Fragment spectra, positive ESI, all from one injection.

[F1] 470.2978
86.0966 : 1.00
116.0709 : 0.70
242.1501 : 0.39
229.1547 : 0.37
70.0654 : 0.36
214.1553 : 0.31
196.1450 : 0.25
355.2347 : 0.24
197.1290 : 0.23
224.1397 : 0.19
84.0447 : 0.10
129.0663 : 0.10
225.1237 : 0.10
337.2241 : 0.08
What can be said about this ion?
Ion C22H40N5O6+, likely [M+H]+ of C22H39N5O6; structure open. (p = 0.97). RT 165 s.
Possible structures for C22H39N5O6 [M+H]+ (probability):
Gln-Leu-Leu-Pro, CC(C)CC(NC(=O)C(N)CCC(N)=O)C(=O)NC(CC(C)C)C(=O)N1CCCC1C(=O)O (0.08)
CCC(C)C(NC(=O)C(N)CCC(N)=O)C(=O)NC(CC(C)C)C(=O)N1CCCC1C(=O)O (in silico) (0.05)
something else (0.87)
Fragment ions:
70.0654 = C4H8N+
84.0447 = C4H6NO+
86.0966 = C5H12N+
116.0709 = C5H10NO2+
129.0663 = C5H9N2O2+
196.1450 = C10H18N3O+
197.1290 = C10H17N2O2+
214.1553 = C10H20N3O2+
224.1397 = C11H18N3O2+
225.1237 = C11H17N2O3+
229.1547 = C11H21N2O3+
242.1501 = C11H20N3O3+
337.2241 = C17H29N4O3+
355.2347 = C17H31N4O4+

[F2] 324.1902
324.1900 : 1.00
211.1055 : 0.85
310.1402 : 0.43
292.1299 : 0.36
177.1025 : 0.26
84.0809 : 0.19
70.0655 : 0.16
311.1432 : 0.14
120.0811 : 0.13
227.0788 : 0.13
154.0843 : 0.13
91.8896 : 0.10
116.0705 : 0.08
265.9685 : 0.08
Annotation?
Ion C14H27N3NaO4+, likely [M+Na]+ of C14H27N3O4; structure open. (p = 0.97). RT 148 s.
Fragment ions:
70.0655 = C4H8N+
84.0809 = C5H10N+
116.0705 = C5H10NO2+
120.0811 = C8H10N+
154.0843 = C6H13NNaO2+
177.1025 = C10H13N2O+
211.1055 = C8H16N2NaO3+
324.1900 = precursor

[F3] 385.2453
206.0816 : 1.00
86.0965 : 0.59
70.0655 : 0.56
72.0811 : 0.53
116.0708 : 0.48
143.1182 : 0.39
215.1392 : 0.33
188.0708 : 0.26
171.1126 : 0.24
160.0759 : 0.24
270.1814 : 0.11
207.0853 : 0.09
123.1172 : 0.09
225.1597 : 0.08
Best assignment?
Ion C18H33N4O5+, likely [M+H]+ of C18H32N4O5; structure open. (p = 0.93). RT 152 s.
Fragment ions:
70.0655 = C4H8N+
72.0811 = C4H10N+
86.0965 = C5H12N+
116.0708 = C5H10NO2+
123.1172 = C9H15+
143.1182 = C7H15N2O+
160.0759 = C10H10NO+
171.1126 = C8H15N2O2+
188.0708 = C11H10NO2+
206.0816 = C11H12NO3+
215.1392 = C10H19N2O3+
225.1597 = C12H21N2O2+
270.1814 = C13H24N3O3+

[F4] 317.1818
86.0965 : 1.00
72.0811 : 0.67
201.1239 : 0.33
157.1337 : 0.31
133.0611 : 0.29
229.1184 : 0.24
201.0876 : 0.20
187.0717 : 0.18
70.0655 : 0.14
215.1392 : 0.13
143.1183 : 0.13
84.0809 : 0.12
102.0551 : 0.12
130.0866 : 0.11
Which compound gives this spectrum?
Ion C13H25N4O5+, likely [M+H]+ of C13H24N4O5; structure open. (p = 0.92). RT 22 s.
Fragment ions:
70.0655 = C4H8N+
72.0811 = C4H10N+
84.0809 = C5H10N+
86.0965 = C5H12N+
102.0551 = C4H8NO2+
130.0866 = C6H12NO2+
133.0611 = C4H9N2O3+
143.1183 = C7H15N2O+
157.1337 = C8H17N2O+
187.0717 = C7H11N2O4+
201.0876 = C8H13N2O4+
201.1239 = C9H17N2O3+
215.1392 = C10H19N2O3+
229.1184 = C10H17N2O4+

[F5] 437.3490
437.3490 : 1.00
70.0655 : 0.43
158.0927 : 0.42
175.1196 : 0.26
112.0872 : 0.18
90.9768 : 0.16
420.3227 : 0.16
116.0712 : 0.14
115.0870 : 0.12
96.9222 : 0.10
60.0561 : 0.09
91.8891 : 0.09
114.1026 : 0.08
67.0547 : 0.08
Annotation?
Ion C24H45N4O3+, likely [M+H]+ of C24H44N4O3; structure open. Likely class: Carboxylic acids and derivatives. (p = 0.94). RT 290 s.
Fragment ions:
67.0547 = C5H7+
70.0655 = C4H8N+
112.0872 = C5H10N3+
114.1026 = C5H12N3+
115.0870 = C5H11N2O+
116.0712 = C5H10NO2+
158.0927 = C6H12N3O2+
175.1196 = C6H15N4O2+
420.3227 = C24H42N3O3+
437.3490 = precursor

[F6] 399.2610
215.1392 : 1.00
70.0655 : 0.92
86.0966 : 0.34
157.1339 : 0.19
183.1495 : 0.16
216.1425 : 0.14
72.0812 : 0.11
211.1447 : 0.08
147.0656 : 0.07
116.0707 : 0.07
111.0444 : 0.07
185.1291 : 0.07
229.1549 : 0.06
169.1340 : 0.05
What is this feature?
Ion C19H35N4O5+, likely [M+H]+ of C19H34N4O5; structure open. Likely class: Polypeptides. (p = 0.96). RT 146 s.
Possible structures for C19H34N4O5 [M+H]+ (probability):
CCC(C)C(NC(=O)C(C)N)C(=O)N1CCCC1C(=O)NC(C(=O)O)C(C)C (in silico) (0.13)
something else (0.87)
Fragment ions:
70.0655 = C4H8N+
72.0812 = C4H10N+
86.0966 = C5H12N+
111.0444 = C6H7O2+
116.0707 = C5H10NO2+
147.0656 = C6H11O4+
157.1339 = C8H17N2O+
169.1340 = C9H17N2O+
183.1495 = C10H19N2O+
185.1291 = C9H17N2O2+
211.1447 = C11H19N2O2+
215.1392 = C10H19N2O3+
229.1549 = C11H21N2O3+

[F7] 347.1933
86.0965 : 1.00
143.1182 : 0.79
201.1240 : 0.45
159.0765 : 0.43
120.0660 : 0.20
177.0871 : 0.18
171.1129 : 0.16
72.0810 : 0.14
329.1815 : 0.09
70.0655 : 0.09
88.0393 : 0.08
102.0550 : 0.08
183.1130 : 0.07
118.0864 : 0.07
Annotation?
Ion C14H27N4O6+, likely [M+H]+ of C14H26N4O6; structure open. (p = 0.96). RT 35 s.
Fragment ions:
70.0655 = C4H8N+
72.0810 = C4H10N+
86.0965 = C5H12N+
88.0393 = C3H6NO2+
102.0550 = C4H8NO2+
118.0864 = C5H12NO2+
120.0660 = C4H10NO3+
143.1182 = C7H15N2O+
159.0765 = C6H11N2O3+
171.1129 = C8H15N2O2+
177.0871 = C6H13N2O4+
183.1130 = C9H15N2O2+
201.1240 = C9H17N2O3+
329.1815 = C14H25N4O5+

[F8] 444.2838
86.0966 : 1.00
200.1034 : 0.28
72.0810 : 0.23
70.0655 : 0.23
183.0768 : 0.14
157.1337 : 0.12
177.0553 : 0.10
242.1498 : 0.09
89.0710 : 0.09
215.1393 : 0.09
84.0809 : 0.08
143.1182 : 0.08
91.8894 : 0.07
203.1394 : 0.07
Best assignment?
Ion C20H38N5O6+, likely [M+H]+ of C20H37N5O6; structure open. (p = 0.92). RT 149 s.
Fragment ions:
70.0655 = C4H8N+
72.0810 = C4H10N+
84.0809 = C5H10N+
86.0966 = C5H12N+
89.0710 = C3H9N2O+
143.1182 = C7H15N2O+
157.1337 = C8H17N2O+
177.0553 = C10H9O3+
183.0768 = C8H11N2O3+
200.1034 = C8H14N3O3+
203.1394 = C9H19N2O3+
215.1393 = C10H19N2O3+
242.1498 = C11H20N3O3+

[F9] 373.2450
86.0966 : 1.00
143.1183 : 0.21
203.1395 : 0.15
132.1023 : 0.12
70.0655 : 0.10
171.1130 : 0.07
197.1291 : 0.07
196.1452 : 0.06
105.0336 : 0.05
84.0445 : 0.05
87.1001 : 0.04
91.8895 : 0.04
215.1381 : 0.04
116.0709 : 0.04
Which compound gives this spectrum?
Ion C17H33N4O5+, likely [M+H]+ of C17H32N4O5; structure open. (p = 0.93). RT 152 s.
Fragment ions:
70.0655 = C4H8N+
84.0445 = C4H6NO+
86.0966 = C5H12N+
105.0336 = C7H5O+
132.1023 = C6H14NO2+
143.1183 = C7H15N2O+
171.1130 = C8H15N2O2+
196.1452 = C10H18N3O+
197.1291 = C10H17N2O2+
203.1395 = C9H19N2O3+

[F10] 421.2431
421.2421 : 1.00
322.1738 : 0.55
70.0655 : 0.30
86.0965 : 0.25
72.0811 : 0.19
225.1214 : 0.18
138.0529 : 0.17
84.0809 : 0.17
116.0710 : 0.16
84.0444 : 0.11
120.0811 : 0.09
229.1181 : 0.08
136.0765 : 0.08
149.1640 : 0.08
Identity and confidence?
Ion C19H34N4NaO5+, likely [M+Na]+ of C19H34N4O5; structure open. Likely class: Polypeptides. (p = 0.91). RT 144 s.
Possible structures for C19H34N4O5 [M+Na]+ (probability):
CCC(C)C(N)C(=O)NC(C)C(=O)N1CCCC1C(=O)NC(C(=O)O)C(C)C (in silico) (0.09)
CC(C)CC(N)C(=O)NC(C)C(=O)N1CCCC1C(=O)NC(C(=O)O)C(C)C (in silico) (0.05)
something else (0.86)
Fragment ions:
70.0655 = C4H8N+
72.0811 = C4H10N+
84.0444 = C4H6NO+
84.0809 = C5H10N+
86.0965 = C5H12N+
116.0710 = C5H10NO2+
120.0811 = C8H10N+
136.0765 = C8H10NO+
138.0529 = C5H9NNaO2+
225.1214 = C9H18N2NaO3+
229.1181 = C10H17N2O4+
322.1738 = C14H25N3NaO4+
421.2421 = precursor

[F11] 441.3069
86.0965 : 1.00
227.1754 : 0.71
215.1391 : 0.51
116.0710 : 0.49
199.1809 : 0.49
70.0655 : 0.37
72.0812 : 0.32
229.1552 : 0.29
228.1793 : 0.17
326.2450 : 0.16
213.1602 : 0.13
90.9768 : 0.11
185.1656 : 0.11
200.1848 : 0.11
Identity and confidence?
Ion C22H41N4O5+, likely [M+H]+ of C22H40N4O5; structure open. (p = 0.97). RT 169 s.
Fragment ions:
70.0655 = C4H8N+
72.0812 = C4H10N+
86.0965 = C5H12N+
116.0710 = C5H10NO2+
185.1656 = C10H21N2O+
199.1809 = C11H23N2O+
213.1602 = C11H21N2O2+
215.1391 = C10H19N2O3+
227.1754 = C12H23N2O2+
229.1552 = C11H21N2O3+
326.2450 = C17H32N3O3+

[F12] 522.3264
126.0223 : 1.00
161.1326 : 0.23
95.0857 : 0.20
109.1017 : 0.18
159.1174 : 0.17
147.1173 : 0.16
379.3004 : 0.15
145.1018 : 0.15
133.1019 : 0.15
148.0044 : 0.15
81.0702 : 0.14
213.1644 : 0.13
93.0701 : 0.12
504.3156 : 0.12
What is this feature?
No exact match. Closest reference: (((3a,4b,7a)-3,4,7-trihydroxy-24-oxocholan-24-yl)amino)ethanesulfonic acid, CC(CCC(=O)NCCS(=O)(=O)O)C1CCC2C3C(O)CC4C(O)C(O)CCC4(C)C3CCC12C ([M+H-2H2O]+ 480.2778), shifted by +42.0470 (+C3H6). That gives C29H48NO5S+. The scaffold is a hypothesis. RT 230 s.
Fragment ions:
81.0702 = C6H9+
93.0701 = C7H9+
95.0857 = C7H11+
109.1017 = C8H13+
126.0223 = C2H8NO3S+
133.1019 = C10H13+
145.1018 = C11H13+
147.1173 = C11H15+
159.1174 = C12H15+
161.1326 = C12H17+
213.1644 = C16H21+
379.3004 = C27H39O+

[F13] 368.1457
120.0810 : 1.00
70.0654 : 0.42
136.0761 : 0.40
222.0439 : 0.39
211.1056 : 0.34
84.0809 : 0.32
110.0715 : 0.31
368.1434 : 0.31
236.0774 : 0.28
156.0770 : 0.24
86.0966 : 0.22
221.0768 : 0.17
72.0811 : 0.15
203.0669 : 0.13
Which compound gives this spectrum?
Ion C16H22N3O7+, likely [M+H]+ of C16H21N3O7; structure open. (p = 0.92). RT 29 s.
Fragment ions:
70.0654 = C4H8N+
72.0811 = C4H10N+
84.0809 = C5H10N+
86.0966 = C5H12N+
110.0715 = C5H8N3+
120.0810 = C8H10N+
136.0761 = C8H10NO+
156.0770 = C6H10N3O2+
203.0669 = C7H11N2O5+
221.0768 = C7H13N2O6+
236.0774 = C8H14NO7+
368.1434 = precursor

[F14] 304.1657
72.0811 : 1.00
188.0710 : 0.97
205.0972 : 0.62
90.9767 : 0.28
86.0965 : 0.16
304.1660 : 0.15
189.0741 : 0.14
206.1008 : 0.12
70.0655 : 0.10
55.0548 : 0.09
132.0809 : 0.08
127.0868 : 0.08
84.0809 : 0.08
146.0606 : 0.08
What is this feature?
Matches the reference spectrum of Val-trp. Formula C16H21N3O3, ion [M+H]+, structure CC(C)C(N)C(=O)NC(Cc1c[nH]c2ccccc12)C(=O)O. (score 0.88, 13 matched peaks). RT 141 s.
Fragment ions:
55.0548 = C4H7+
70.0655 = C4H8N+
72.0811 = C4H10N+ valine immonium
84.0809 = C5H10N+
86.0965 = C5H12N+
127.0868 = C6H11N2O+
132.0809 = C9H10N+ (piece *Cc1c[nH]c2ccccc12)
146.0606 = C9H8NO+
188.0710 = C11H10NO2+ (piece *C(Cc1c[nH]c2ccccc12)C(=O)O)
205.0972 = C11H13N2O2+ (piece *NC(Cc1c[nH]c2ccccc12)C(=O)O)
304.1660 = precursor

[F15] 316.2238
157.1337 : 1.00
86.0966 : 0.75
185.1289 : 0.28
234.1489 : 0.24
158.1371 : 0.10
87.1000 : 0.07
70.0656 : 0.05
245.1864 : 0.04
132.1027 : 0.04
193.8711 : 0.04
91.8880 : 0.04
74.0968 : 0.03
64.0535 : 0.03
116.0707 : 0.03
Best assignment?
Ion C15H30N3O4+, likely [M+H]+ of C15H29N3O4; structure open. (p = 0.98). RT 150 s.
Possible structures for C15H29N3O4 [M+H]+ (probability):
Ala-Ile-Ile, CCC(C)C(NC(=O)C(NC(=O)C(C)N)C(C)CC)C(=O)O (0.08)
Ala-Ile-Leu, CCC(C)C(NC(=O)C(C)N)C(=O)NC(CC(C)C)C(=O)O (0.06)
Ala-Leu-Ile, CCC(C)C(NC(=O)C(CC(C)C)NC(=O)C(C)N)C(=O)O (0.05)
Ala-Leu-Leu, CC(C)CC(NC(=O)C(CC(C)C)NC(=O)C(C)N)C(=O)O (0.03)
something else (0.78)
Fragment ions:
70.0656 = C4H8N+
86.0966 = C5H12N+
132.1027 = C6H14NO2+
157.1337 = C8H17N2O+
185.1289 = C9H17N2O2+
234.1489 = C14H20NO2+
245.1864 = C12H25N2O3+

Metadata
Organism or sample type: Mus musculus
Acquired on: Q Exactive
Preparation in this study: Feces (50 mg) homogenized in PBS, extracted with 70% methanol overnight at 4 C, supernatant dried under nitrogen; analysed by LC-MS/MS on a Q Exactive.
Material: feces
Treatment: mono-colonized with Clostridium sordelli
Data set: Mono-Colonized GF Reporter Mice
